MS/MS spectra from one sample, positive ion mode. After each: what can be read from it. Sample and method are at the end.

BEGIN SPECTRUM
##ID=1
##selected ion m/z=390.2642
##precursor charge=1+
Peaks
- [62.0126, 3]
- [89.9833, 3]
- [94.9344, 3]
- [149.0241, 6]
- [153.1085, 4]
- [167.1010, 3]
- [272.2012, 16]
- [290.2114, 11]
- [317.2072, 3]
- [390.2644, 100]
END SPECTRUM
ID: Main product ions: 290.2114 C18H28NO2+, 272.2012 C18H26NO+, 149.0241 C8H5O3+. Composition C23H36NO4+; not identified further. tR 4.2 min.

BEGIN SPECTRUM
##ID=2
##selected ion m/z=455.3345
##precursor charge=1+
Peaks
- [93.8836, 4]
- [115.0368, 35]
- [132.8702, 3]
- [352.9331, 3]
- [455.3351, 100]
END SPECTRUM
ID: Composition C24H48NaO6+; not identified further. tR 6.9 min.

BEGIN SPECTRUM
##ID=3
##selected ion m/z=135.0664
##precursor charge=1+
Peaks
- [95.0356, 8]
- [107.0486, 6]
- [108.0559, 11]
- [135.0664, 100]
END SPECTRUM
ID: Ion C6H7N4+, likely [M+H]+ of C6H6N4; structure open. tR 7.5 min.
Ranked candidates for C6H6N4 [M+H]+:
2-(1H-imidazol-2-yl)-1H-imidazole, c1c[nH]c(-c2ncc[nH]2)n1 (0.33)
8H-pyrazino[1,2-a][1,3,5]triazine, C1=CN2C=NC=NC2=CN1 (0.06)
1,7-dihydroimidazo[4,5-d][1,3]diazepine, C1=NCC=c2[nH]cnc2=N1 (0.03)
something else (0.58)

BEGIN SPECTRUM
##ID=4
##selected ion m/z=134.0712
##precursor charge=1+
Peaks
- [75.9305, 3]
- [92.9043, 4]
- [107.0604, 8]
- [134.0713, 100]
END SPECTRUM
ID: Ion C7H8N3+, likely [M+H]+ of C7H7N3; structure open. tR 7.7 min.
Ranked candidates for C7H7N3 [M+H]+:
6-Aminoindazole, Nc1ccc2cn[nH]c2c1 (0.05)
1H-indazol-5-amine, Nc1ccc2[nH]ncc2c1 (0.04)
1H-indazol-7-amine, Nc1cccc2cn[nH]c12 (0.03)
something else (0.88)

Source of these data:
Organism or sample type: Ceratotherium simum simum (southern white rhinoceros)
Mass spectrometer: Q Exactive
Setting: zoo
Latitude and longitude as deposited: 32.88 N, 117.23 W
Material: feces
Sex: female
Health: healthy
Method: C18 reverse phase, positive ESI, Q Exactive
Extract: methanol-water (1:1)
Data set: SD Zoo - Rhino fecal samples 2019
Repository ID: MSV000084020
